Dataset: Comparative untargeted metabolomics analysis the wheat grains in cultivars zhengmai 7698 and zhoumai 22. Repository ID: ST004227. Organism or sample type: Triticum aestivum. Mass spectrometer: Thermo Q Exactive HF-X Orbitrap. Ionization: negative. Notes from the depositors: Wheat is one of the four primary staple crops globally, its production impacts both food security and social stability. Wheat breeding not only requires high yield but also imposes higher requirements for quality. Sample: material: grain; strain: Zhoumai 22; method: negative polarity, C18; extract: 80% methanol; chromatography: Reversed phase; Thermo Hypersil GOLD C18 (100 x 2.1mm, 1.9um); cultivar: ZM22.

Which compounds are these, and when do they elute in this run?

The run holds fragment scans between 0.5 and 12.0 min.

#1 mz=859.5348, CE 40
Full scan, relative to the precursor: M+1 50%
78.958 <100%> <O3P->
96.969 <21%> <H2O4P->
152.996 <36%>
241.011 <58%> <C6H10O8P->
279.233 <73%>
281.248 <99%>
300.974 <21%> <C10H6O9P->
413.230 <8%> <C25H33O5->
473.989 <9%>
672.832 <12%>
Annotation: PI 18:1_18:2, C45H81O13P, [M-H]-; phosphatidylinositol by its class-specific fragments. Eluted at 9.9 min.

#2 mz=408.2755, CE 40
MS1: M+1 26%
64.028 <2%>
84.045 <3%> <C4H6NO->
102.055 <39%> <C4H8NO2->
128.034 <48%> <C5H6NO3->
146.046 <7%>
152.996 <3%>
191.061 <3%>
198.243 <3%>
215.151 <33%>
279.233 <40%>
300.966 <6%>
301.005 <6%>
364.291 <10%>
390.266 <7%>
408.275 <100%> <C23H38NO5- (precursor)>
Annotation: Composition C23H38NO5-; not identified further. Class: Carboxylic acids and derivatives. Confidence 1.00. Eluted at 8.8 min.

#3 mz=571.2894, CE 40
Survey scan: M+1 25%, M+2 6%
78.958 <23%> <O3P->
96.969 <7%> <H2O4P->
152.995 <36%> <C3H6O5P->
208.118 <1%>
223.004 <1%>
241.012 <19%>
255.205 <1%>
255.233 <48%>
266.307 <1%>
276.085 <1%>
300.970 <3%>
301.014 <3%>
315.050 <4%>
367.211 <1%>
391.232 <3%>
482.281 <1%>
571.290 <100%> <C25H48O12P- (precursor)>
Annotation: C25H49O12P, seen as [M-H]-: LPI 16:0. Branching and the place of the chain on the backbone are not determined. Class: lysophosphatidylinositol. Eluted at 9.8 min.

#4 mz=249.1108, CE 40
92.995 <2%>
112.985 <100%> <C2H2NaO4- (C10H16 lost)>
116.995 <6%>
154.991 <2%>
178.992 <4%>
180.973 <4%>
181.123 <3%>
182.987 <5%>
188.996 <4%>
198.999 <2%>
200.997 <3%>
203.105 <3%>
209.003 <4%>
214.869 <4%>
223.131 <12%>
228.989 <28%>
237.113 <3%>
249.111 <30%> <C12H18NaO4- (precursor)>
Annotation: Ion C12H18NaO4-, likely [M+Na-2H]- of C12H20O4; structure open. Another ion of the same compound would help confirm this. Confidence 0.92. Eluted at 6.3 min.

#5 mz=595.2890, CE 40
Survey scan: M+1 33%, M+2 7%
51.030 <1%>
78.958 <30%> <O3P->
96.968 <8%> <H2O4P->
117.105 <1%>
152.995 <42%> <C3H6O5P->
169.938 <1%>
172.127 <1%>
179.219 <1%>
241.012 <21%>
241.037 <1%>
279.233 <48%>
279.268 <2%>
300.977 <6%>
315.050 <6%> <C16H11O7->
415.227 <3%>
595.289 <100%> <C27H48O12P- (precursor)>
Annotation: lysophosphatidylinositol; LPI 18:2; C27H49O12P; [M-H]-. Double-bond position and branching are not determined. Eluted at 9.2 min.

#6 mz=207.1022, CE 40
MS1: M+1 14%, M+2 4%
81.033 <2%> <C5H5O- (C7H10O2 lost)>
92.995 <2%>
109.028 <8%> <C6H5O2- (C6H10O lost)>
116.995 <2%>
122.036 <4%> <C7H6O2-•>
128.995 <1%>
140.995 <2%>
150.031 <6%> <C8H6O3-•>
151.039 <1%> <C8H7O3- (C4H8 lost)>
161.045 <1%>
166.992 <3%>
177.055 <7%> <C10H9O3- (C2H6 lost)>
178.992 <2%>
179.107 <8%> <C11H15O2- (CO lost)>
187.001 <3%>
191.071 <1%> <C11H11O3- (CH4 lost)>
192.079 <9%> <C11H12O3-•>
207.102 <100%> <C12H15O3- (precursor)>
Annotation: Ion C12H15O3-, likely [M-H]- of C12H16O3; structure open. Confidence 0.95. Eluted at 6.4 min.
Candidates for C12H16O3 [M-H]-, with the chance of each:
  3-hydroxy-2-methyl-5-pentylcyclohexa-2,5-diene-1,4-dione, CCCCCC1=CC(=O)C(C)=C(O)C1=O: 0.24
  CCC(C)CC(=O)c1cc(O)ccc1O (in silico): 0.04
  not listed: 0.72

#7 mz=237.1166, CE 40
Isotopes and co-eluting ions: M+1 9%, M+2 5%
79.956 <1%>
92.995 <1%>
96.959 <78%> <HO4S- (C10H20 lost)>
104.995 <1%>
142.991 <1%>
152.996 <1%>
170.986 <2%>
176.996 <2%>
180.078 <1%>
188.997 <1%>
197.002 <2%>
208.983 <1%>
216.989 <11%>
217.010 <1%>
237.116 <100%> <C10H21O4S- (precursor)>
Annotation: Ion C10H21O4S-, likely [M-H]- of C10H22O4S; structure open. Class: Organic sulfuric acids and derivatives. Confidence 0.99. Eluted at 7.0 min.
Candidates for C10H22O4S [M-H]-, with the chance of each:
  decyl hydrogen sulfate, CCCCCCCCCCOS(=O)(=O)O: 0.24
  decan-2-yl hydrogen sulfate, CCCCCCCCC(C)OS(=O)(=O)O: 0.03
  not listed: 0.73

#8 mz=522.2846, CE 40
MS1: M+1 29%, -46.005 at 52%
78.958 <48%> <O3P->
96.969 <5%> <H2O4P->
112.984 <37%>
113.989 <12%>
152.995 <100%> <C3H6O5P->
180.974 <4%>
211.175 <3%>
236.281 <3%>
238.945 <3%>
248.964 <10%>
249.967 <9%>
272.788 <3%>
281.252 <3%>
301.006 <16%>
317.955 <6%>
435.252 <50%>
503.282 <3%>
522.284 <20%> <C24H45NO9P- (precursor)>
Annotation: Composition C24H45NO9P-; not identified further. Class: Glycerophospholipids. Confidence 1.00. Eluted at 9.6 min.

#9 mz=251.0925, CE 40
109.028 <31%> <C6H5O2- (C7H10O3 lost)>
116.995 <8%>
122.036 <18%> <C7H6O2-•>
140.995 <5%>
150.032 <9%>
179.107 <55%> <C11H15O2- (C2O3 lost)>
182.989 <10%>
190.993 <17%>
202.992 <21%>
207.102 <100%> <C12H15O3- (CO2 lost)>
211.002 <21%>
221.116 <6%>
222.999 <6%>
230.989 <11%>
231.009 <23%>
231.101 <6%>
233.116 <7%>
249.112 <7%>
Annotation: Ion C13H15O5-, likely [M-H]- of C13H16O5; structure open. Confidence 0.97. Eluted at 6.4 min.

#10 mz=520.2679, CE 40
52.995 <1%>
78.958 <37%> <O3P->
96.969 <5%> <H2O4P->
110.905 <1%>
112.984 <8%>
139.025 <1%>
152.974 <4%>
152.995 <100%> <C3H6O5P->
154.927 <1%>
171.008 <7%>
180.974 <1%>
248.963 <2%>
279.235 <2%>
300.967 <3%>
301.009 <4%>
433.236 <32%>
520.268 <14%> <C24H43NO9P- (precursor)>
Annotation: Composition C24H43NO9P-; not identified further. Class: Glycerophospholipids. Confidence 1.00. Eluted at 8.7 min.

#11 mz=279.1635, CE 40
92.995 <2%>
96.959 <79%> <HO4S- (C13H26 lost)>
116.995 <2%>
120.130 <2%>
144.165 <2%>
190.994 <3%>
211.000 <2%>
218.989 <3%>
238.997 <8%>
259.004 <5%>
279.163 <100%> <C13H27O4S- (precursor)>
Annotation: Ion C13H27O4S-, likely [M-H]- of C13H28O4S; structure open. Class: Organic sulfuric acids and derivatives. Confidence 0.93. Eluted at 8.4 min.
Candidates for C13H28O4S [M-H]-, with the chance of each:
  tridecyl hydrogen sulfate, CCCCCCCCCCCCCOS(=O)(=O)O: 0.19
  2-methyldodecyl hydrogen sulfate, CCCCCCCCCCC(C)COS(=O)(=O)O: 0.03
  not listed: 0.78

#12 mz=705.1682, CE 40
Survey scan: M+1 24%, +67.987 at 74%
97.094 <8%>
97.136 <7%>
104.940 <7%>
112.985 <7%> <C2F3O2->
152.060 <8%>
164.212 <8%>
214.952 <100%>
301.004 <20%>
352.112 <8%>
391.101 <7%>
615.747 <9%>
630.739 <9%>
Annotation: C28H32F3N4O12S- fits the precursor and fragments; [M-H]- of C28H33F3N4O12S. Structure not assigned. Eluted at 8.3 min.

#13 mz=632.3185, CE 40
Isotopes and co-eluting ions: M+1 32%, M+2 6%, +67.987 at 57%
112.984 <100%> <C2H2NaO4->
300.968 <16%>
301.012 <19%>
602.031 <5%>
629.983 <5%>
Annotation: Composition C28H52NNaO11P-; not identified further. Another ion of the same compound would help confirm this. Confidence 0.98. Eluted at 8.9 min.

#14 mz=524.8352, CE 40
78.918 <60%> <Br- bromide>
84.990 <3%> <CF3O->
124.967 <100%> <C3F3S->
165.994 <56%> <C5H3F3NS- (piece *c1sc(C)nc1C(F)(F)F)>
215.191 <21%>
215.217 <3%>
264.812 <2%>
301.008 <3%>
309.120 <2%>
357.794 <2%>
357.834 <10%>
376.990 <3%>
424.995 <4%>
444.994 <3%>
464.999 <5%>
484.993 <3%>
504.999 <5%>
524.841 <5%>
Annotation: Thifluzamide, C13H6Br2F6N2O2S, [M-H]-, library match (level 2). SMILES Cc1nc(C(F)(F)F)c(C(=O)Nc2c(Br)cc(OC(F)(F)F)cc2Br)s1. Compound class: Organoheterocyclic compounds > Azoles. Eluted at 6.7 min.

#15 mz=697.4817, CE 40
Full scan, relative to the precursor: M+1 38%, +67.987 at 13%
78.958 <80%> <O3P->
131.979 <14%>
152.830 <10%>
152.995 <97%> <C3H6O5P->
254.728 <12%>
279.233 <100%>
281.248 <87%>
301.008 <19%>
415.232 <41%>
417.245 <38%>
572.154 <15%>
Annotation: [M-H]- of PA 18:1_18:2, C39H71O8P (rule-based lipid annotation). Eluted at 9.9 min.

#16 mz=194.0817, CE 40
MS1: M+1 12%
149.060 <1%> <C9H9O2- (CH3NO lost)>
164.083 <1%>
178.051 <1%> <C9H8NO3- (CH4 lost)>
179.058 <2%> <C9H9NO3-•>
194.082 <100%> <C10H12NO3- (precursor)>
Annotation: Ion C10H12NO3-, likely [M-H]- of C10H13NO3; structure open. Confidence 1.00. Eluted at 6.9 min.
Candidates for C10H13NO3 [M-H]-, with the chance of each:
  2-tert-butyl-4-nitrophenol, CC(C)(C)c1cc([N+](=O)[O-])ccc1O: 0.15
  not listed: 0.85

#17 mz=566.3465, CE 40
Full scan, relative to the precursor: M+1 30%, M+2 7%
78.958 <11%> <O3P->
152.997 <5%>
168.043 <4%>
224.072 <7%>
242.081 <1%>
281.216 <5%>
281.248 <91%>
289.762 <1%>
300.985 <9%>
506.325 <100%>
557.520 <2%>
Annotation: [M+HCOO]- of LPC 18:1, C26H52NO7P (rule-based lipid annotation). Double-bond position and branching are not determined. Eluted at 9.8 min.

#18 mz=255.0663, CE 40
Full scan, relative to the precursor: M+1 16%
63.023 <2%> <C5H3- (C10H8O4 lost)>
65.002 <3%> <C4HO- (C11H10O3 lost)>
83.013 <3%> <C4H3O2- (C11H8O2 lost)>
92.995 <4%>
107.013 <5%>
145.065 <5%>
151.003 <9%>
166.994 <2%>
169.068 <2%>
171.044 <5%> <C11H7O2- (C4H4O2 lost)>
187.076 <2%>
194.990 <2%>
206.990 <2%>
211.076 <3%> <C14H11O2- (CO2 lost)>
213.055 <9%> <C13H9O3- (C2H2O lost)>
214.993 <6%>
235.001 <6%>
255.066 <100%> <C15H11O4- (precursor)>
Annotation: Composition C15H11O4-; not identified further. Confidence 1.00. Eluted at 6.5 min.

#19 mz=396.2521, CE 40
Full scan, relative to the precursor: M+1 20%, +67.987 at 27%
78.958 <100%> <O3P->
96.969 <4%>
214.771 <17%>
214.779 <17%>
214.807 <3%>
221.757 <3%>
226.122 <3%>
273.731 <4%>
300.985 <5%>
364.318 <4%>
396.252 <58%> <C18H39NO6P- (precursor)>
Annotation: Ion C18H39NO6P-, likely [M-H]- of C18H40NO6P; structure open. Confidence 0.93. Eluted at 8.6 min.

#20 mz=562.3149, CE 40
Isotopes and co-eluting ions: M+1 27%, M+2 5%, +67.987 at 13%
78.958 <4%>
128.921 <1%>
152.996 <1%>
168.044 <2%>
215.021 <5%>
215.047 <9%> <C9H12O4P->
242.083 <3%>
277.184 <4%>
277.217 <100%>
300.961 <1%>
300.998 <4%>
337.299 <1%>
340.817 <1%>
502.294 <73%>
Annotation: Level 3: LPC 18:3 | C26H48NO7P | [M+HCOO]-. Eluted at 8.4 min.

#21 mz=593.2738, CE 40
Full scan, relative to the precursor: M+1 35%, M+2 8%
78.958 <27%> <O3P->
96.968 <7%> <H2O4P->
152.995 <61%> <C3H6O5P->
156.994 <3%>
182.961 <4%>
223.001 <7%>
231.280 <3%>
241.011 <16%> <C6H10O8P->
249.936 <3%>
277.217 <32%>
301.008 <12%>
303.352 <3%>
315.049 <10%> <C16H11O7->
593.274 <100%> <C27H46O12P- (precursor)>
Annotation: LPI 18:3, C27H47O12P, [M-H]-; lysophosphatidylinositol by its class-specific fragments. Eluted at 8.3 min.

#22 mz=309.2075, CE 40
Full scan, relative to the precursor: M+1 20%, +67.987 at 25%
57.033 <8%> <C3H5O->
83.049 <6%> <C5H7O->
99.080 <41%> <C6H11O->
113.096 <6%> <C7H13O- (C11H16O3 lost)>
121.101 <5%> <C9H13- (C9H16O4 lost)>
125.098 <4%>
152.083 <6%>
171.102 <9%> <C9H15O3- (C9H14O lost)>
185.118 <59%> <C10H17O3- (C8H12O lost)>
195.102 <11%> <C11H15O3- (C7H14O lost)>
209.118 <85%> <C12H17O3- (C6H12O lost)>
209.157 <6%>
214.896 <11%>
240.989 <5%>
268.984 <5%>
288.995 <6%>
291.196 <35%>
309.207 <100%> <C18H29O4- (precursor)>
Annotation: Composition C18H29O4-; not identified further. Confidence 1.00. Eluted at 6.7 min.

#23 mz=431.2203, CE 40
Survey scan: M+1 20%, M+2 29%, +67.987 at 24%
78.958 <45%> <O3P->
96.969 <5%> <H2O4P->
98.074 <1%>
112.985 <1%>
114.989 <1%>
125.097 <2%>
130.984 <3%>
150.981 <1%>
152.995 <100%> <C3H6O5P->
158.978 <8%>
171.007 <3%>
226.966 <7%>
277.222 <2%>
294.956 <1%>
300.982 <7%>
363.221 <3%>
413.316 <1%>
431.220 <31%> <C21H36O7P- (precursor)>
Annotation: Lipid LPA 18:3 (C21H37O7P, [M-H]-); chains and positions are not fixed. Confidence 0.95. Eluted at 8.8 min.

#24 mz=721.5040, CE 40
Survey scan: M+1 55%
78.958 <12%> <O3P->
152.996 <11%> <C3H6O5P->
159.090 <8%>
255.233 <100%>
279.233 <8%>
300.987 <96%>
398.805 <7%>
444.685 <8%>
716.778 <28%>
Annotation: Head-group and chain ions give phosphatidylglycerol (or its isomer BMP): PG 16:0_16:0, C38H75O10P, [M-H]-. Eluted at 9.2 min.
